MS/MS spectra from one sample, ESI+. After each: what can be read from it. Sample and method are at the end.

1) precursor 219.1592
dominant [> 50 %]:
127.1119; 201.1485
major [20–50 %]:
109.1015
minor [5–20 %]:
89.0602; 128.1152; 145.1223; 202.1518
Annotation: Likely formula C11H22O4 ([M+H]+, ion C11H23O4+). Likely class: Glycerolipids. Elutes at 3.9 min.
Peak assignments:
- 89.0602 C4H9O2+
- 109.1015 C8H13+
- 127.1119 C8H15O+ (C3H8O3 lost)
- 145.1223 C8H17O2+ (C3H6O2 lost)
- 201.1485 C11H21O3+ (H2O lost)

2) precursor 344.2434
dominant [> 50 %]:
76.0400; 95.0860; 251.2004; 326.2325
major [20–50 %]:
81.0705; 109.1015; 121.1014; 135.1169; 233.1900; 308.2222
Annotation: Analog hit: 3-hydroxyhexadecanoyl glycine | CCCCCCCCCCCCCC(O)CC(=O)NCC(=O)O | [M+H]+ | delta +13.9793 | +O -H2. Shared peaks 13, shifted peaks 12. Ion C18H34NO5+, neutral C18H33NO5. The link is tentative. Elutes at 4.0 min.
Peak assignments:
- 76.0400 C2H6NO2+
- 81.0705 C6H9+
- 95.0860 C7H11+
- 109.1015 C8H13+
- 121.1014 C9H13+
- 135.1169 C10H15+
- 233.1900 C16H25O+
- 251.2004 C16H27O2+ (C2H7NO3 lost)
- 308.2222 C18H30NO3+ (2 H2O lost)
- 326.2325 C18H32NO4+ (H2O lost)

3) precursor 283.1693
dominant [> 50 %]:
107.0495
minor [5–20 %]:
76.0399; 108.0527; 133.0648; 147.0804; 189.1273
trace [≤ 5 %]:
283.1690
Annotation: Ion formula C19H23O2+; adduct and structure open. Elutes at 4.1 min.
Peak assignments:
- 107.0495 C7H7O+
- 133.0648 C9H9O+
- 147.0804 C10H11O+
- 189.1273 C13H17O+ (C6H6O lost)
- 283.1690 C19H23O2+ precursor

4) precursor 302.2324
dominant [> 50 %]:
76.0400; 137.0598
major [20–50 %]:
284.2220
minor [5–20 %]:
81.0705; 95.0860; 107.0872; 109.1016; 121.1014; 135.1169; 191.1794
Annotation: Likely formula C16H31NO4 ([M+H]+, ion C16H32NO4+). Elutes at 4.1 min.
Peak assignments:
- 76.0400 C2H6NO2+
- 81.0705 C6H9+
- 95.0860 C7H11+
- 109.1016 C8H13+
- 121.1014 C9H13+
- 135.1169 C10H15+
- 137.0598 C8H9O2+
- 191.1794 C14H23+
- 284.2220 C16H30NO3+ (H2O lost)

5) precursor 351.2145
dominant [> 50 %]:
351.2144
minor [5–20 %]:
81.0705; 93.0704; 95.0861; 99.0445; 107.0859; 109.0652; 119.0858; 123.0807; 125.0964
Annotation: Ion formula C18H32NaO5+; adduct and structure open. Another ion of the same compound would help confirm this. Elutes at 4.2 min.
Peak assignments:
- 81.0705 C6H9+
- 93.0704 C7H9+
- 95.0861 C7H11+
- 99.0445 C5H7O2+
- 107.0859 C8H11+
- 109.0652 C7H9O+
- 119.0858 C9H11+
- 351.2144 C18H32NaO5+ precursor

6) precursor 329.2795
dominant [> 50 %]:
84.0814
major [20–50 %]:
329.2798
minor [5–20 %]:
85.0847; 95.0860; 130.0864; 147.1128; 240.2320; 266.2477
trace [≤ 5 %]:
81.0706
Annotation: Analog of FA 14:1 amide of lysine; mass difference -26.0157, -C2H2. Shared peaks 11, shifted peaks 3. Formula C18H36N2O3, [M+H]+. Most simply C2H2 fewer, position undetermined. The link is tentative. Elutes at 4.3 min.
Peak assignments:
- 81.0706 C6H9+
- 84.0814 C5H10N+
- 95.0860 C7H11+
- 130.0864 C6H12NO2+
- 147.1128 C6H15N2O2+
- 266.2477 C17H32NO+ (CH5NO2 lost)
- 329.2798 C18H37N2O3+ precursor

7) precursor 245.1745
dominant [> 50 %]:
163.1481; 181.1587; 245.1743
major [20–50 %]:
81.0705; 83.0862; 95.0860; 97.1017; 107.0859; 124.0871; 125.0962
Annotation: C13H24O4, [M+H]+: Brassylic acid or an isomer (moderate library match). C(CCCCCC(=O)O)CCCCCC(=O)O Shorthand FA 13:1;O2. Chain, branch and double-bond positions are not determined. Elutes at 4.3 min.
Peak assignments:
- 81.0705 C6H9+
- 83.0862 C6H11+
- 95.0860 C7H11+
- 97.1017 C7H13+
- 107.0859 C8H11+
- 163.1481 C12H19+ (CH6O4 lost)
- 181.1587 C12H21O+ (CH2O2 + H2O lost)
- 245.1743 C13H25O4+ precursor

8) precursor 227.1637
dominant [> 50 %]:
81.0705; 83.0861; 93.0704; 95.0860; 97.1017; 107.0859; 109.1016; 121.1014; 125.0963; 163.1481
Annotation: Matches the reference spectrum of Brassylic acid. Formula C13H24O4, ion [M+H-H2O]+, structure O=C(O)CCCCCCCCCCCC(=O)O. Branching and double-bond position are not determined by this spectrum. Elutes at 4.3 min.
Peak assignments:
- 81.0705 C6H9+
- 83.0861 C6H11+
- 93.0704 C7H9+
- 95.0860 C7H11+
- 97.1017 C7H13+
- 107.0859 C8H11+
- 109.1016 C8H13+
- 121.1014 C9H13+
- 163.1481 C12H19+ (CH2O2 + H2O lost)

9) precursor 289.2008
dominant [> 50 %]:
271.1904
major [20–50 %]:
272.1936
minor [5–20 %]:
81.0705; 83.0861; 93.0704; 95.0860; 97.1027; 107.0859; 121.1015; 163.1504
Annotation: Likely formula C15H28O5 ([M+H]+, ion C15H29O5+). Elutes at 4.4 min.
Possible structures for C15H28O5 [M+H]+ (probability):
- 13-(2-hydroxyethoxy)-13-oxotridecanoic acid, O=C(O)CCCCCCCCCCCC(=O)OCCO (in silico): 0.12
- none of these: 0.88
Peak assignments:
- 81.0705 C6H9+
- 83.0861 C6H11+
- 93.0704 C7H9+
- 95.0860 C7H11+
- 107.0859 C8H11+
- 121.1015 C9H13+
- 271.1904 C15H27O4+ (H2O lost)

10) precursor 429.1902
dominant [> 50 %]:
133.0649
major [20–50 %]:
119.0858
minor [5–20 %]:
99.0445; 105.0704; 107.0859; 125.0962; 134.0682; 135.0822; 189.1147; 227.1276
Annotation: Ion formula C24H29O7+; adduct and structure open. Elutes at 4.4 min.
Peak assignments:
- 99.0445 C5H7O2+
- 105.0704 C8H9+
- 107.0859 C8H11+
- 119.0858 C9H11+
- 133.0649 C9H9O+
- 227.1276 C12H19O4+

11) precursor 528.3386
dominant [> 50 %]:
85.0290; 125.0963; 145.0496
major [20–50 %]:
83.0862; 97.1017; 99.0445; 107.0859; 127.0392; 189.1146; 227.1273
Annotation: Ion formula C24H50NO11+; adduct and structure open. Elutes at 4.5 min.
Peak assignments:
- 83.0862 C6H11+
- 85.0290 C4H5O2+
- 97.1017 C7H13+
- 99.0445 C5H7O2+
- 107.0859 C8H11+
- 127.0392 C6H7O3+
- 145.0496 C6H9O4+
- 189.1146 C12H15NO+•
- 227.1273 C12H19O4+

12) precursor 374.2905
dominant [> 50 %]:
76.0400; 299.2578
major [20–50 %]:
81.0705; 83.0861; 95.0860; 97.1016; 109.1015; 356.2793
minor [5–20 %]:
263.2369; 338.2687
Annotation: Likely formula C20H39NO5 ([M+H]+, ion C20H40NO5+). Elutes at 4.6 min.
Peak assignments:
- 76.0400 C2H6NO2+
- 81.0705 C6H9+
- 83.0861 C6H11+
- 95.0860 C7H11+
- 97.1016 C7H13+
- 109.1015 C8H13+
- 263.2369 C18H31O+
- 299.2578 C18H35O3+ (C2H5NO2 lost)
- 338.2687 C20H36NO3+ (2 H2O lost)
- 356.2793 C20H38NO4+ (H2O lost)

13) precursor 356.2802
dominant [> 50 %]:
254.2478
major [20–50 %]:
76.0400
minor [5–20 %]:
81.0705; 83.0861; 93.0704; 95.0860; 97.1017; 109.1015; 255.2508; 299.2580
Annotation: Tentative composition C20H38NO4+. Co-elutes with scan 12, which gives this ion as a fragment: possibly formed in the source. Elutes at 4.6 min.
Peak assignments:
- 76.0400 C2H6NO2+
- 81.0705 C6H9+
- 83.0861 C6H11+
- 93.0704 C7H9+
- 95.0860 C7H11+
- 97.1017 C7H13+
- 109.1015 C8H13+
- 254.2478 C16H32NO+
- 299.2580 C18H35O3+ (C2H3NO lost)

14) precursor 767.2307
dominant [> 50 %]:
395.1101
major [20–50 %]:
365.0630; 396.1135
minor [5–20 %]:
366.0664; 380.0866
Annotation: Ion formula C40H40NaO14+; adduct and structure open. Likely class: Flavonoids. Elutes at 4.7 min.
Peak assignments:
- 365.0630 C18H14NaO7+
- 380.0866 C19H17NaO7+•
- 395.1101 C20H20NaO7+

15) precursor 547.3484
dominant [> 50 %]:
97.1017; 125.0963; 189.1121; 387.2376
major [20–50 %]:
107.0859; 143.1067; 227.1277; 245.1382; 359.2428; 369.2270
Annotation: Likely formula C28H50O10 ([M+H]+, ion C28H51O10+). Elutes at 4.7 min.
Peak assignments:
- 97.1017 C7H13+
- 107.0859 C8H11+
- 143.1067 C8H15O2+
- 189.1121 C9H17O4+
- 227.1277 C12H19O4+
- 245.1382 C12H21O5+
- 359.2428 C19H35O6+
- 369.2270 C20H33O6+
- 387.2376 C20H35O7+

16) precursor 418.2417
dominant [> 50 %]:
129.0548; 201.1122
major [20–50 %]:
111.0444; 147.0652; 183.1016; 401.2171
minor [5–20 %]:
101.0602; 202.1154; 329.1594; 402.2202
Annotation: C20H32O8, [M+NH4]+: (AA-BD)2 cylic or an isomer (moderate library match). O=C1CCCCC(=O)OCCCCOC(=O)CCCCC(=O)OCCCCO1. Elutes at 4.8 min.
Peak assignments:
- 101.0602 C5H9O2+
- 111.0444 C6H7O2+
- 129.0548 C6H9O3+
- 147.0652 C6H11O4+
- 183.1016 C10H15O3+
- 201.1122 C10H17O4+
- 401.2171 C20H33O8+ (NH3 lost)

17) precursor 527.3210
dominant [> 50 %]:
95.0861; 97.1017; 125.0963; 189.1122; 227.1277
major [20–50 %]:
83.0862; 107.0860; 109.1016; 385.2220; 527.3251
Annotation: Level 4: C28H47O9+. Elutes at 4.9 min.
Peak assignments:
- 83.0862 C6H11+
- 95.0861 C7H11+
- 97.1017 C7H13+
- 107.0860 C8H11+
- 109.1016 C8H13+
- 189.1122 C9H17O4+
- 227.1277 C12H19O4+
- 385.2220 C20H33O7+
- 527.3251 C28H47O9+ precursor

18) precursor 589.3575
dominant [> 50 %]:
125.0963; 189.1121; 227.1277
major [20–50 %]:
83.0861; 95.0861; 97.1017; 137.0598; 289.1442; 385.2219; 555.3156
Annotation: Tentative composition C30H53O11+. Another ion of the same compound would help confirm this. Elutes at 4.9 min.
Peak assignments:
- 83.0861 C6H11+
- 95.0861 C7H11+
- 97.1017 C7H13+
- 137.0598 C8H9O2+
- 189.1121 C9H17O4+
- 227.1277 C12H19O4+
- 289.1442 C17H21O4+
- 385.2219 C20H33O7+
- 555.3156 C29H47O10+ (CH6O lost)

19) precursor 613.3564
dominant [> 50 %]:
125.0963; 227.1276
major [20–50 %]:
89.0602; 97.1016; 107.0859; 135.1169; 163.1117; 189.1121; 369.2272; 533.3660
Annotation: Likely formula C32H52O11 ([M+H]+, ion C32H53O11+). Elutes at 5.0 min.
Peak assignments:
- 89.0602 C4H9O2+
- 97.1016 C7H13+
- 107.0859 C8H11+
- 135.1169 C10H15+
- 163.1117 C11H15O+
- 189.1121 C9H17O4+
- 227.1276 C12H19O4+
- 369.2272 C20H33O6+

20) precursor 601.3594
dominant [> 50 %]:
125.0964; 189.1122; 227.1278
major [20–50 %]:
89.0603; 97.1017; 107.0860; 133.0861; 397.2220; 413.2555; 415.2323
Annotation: Ion formula C31H53O11+; adduct and structure open. Another ion of the same compound would help confirm this. Elutes at 5.1 min.
Peak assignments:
- 89.0603 C4H9O2+
- 97.1017 C7H13+
- 107.0860 C8H11+
- 133.0861 C6H13O3+
- 189.1122 C9H17O4+
- 227.1278 C12H19O4+
- 397.2220 C21H33O7+
- 413.2555 C22H37O7+
- 415.2323 C21H35O8+

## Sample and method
Listed for the study as a whole: Homo sapiens, environmental samples
MS platform: Orbitrap (Q-Exactive)
Preparation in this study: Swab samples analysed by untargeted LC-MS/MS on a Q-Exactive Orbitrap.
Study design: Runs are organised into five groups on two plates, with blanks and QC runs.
Material: swab
MassIVE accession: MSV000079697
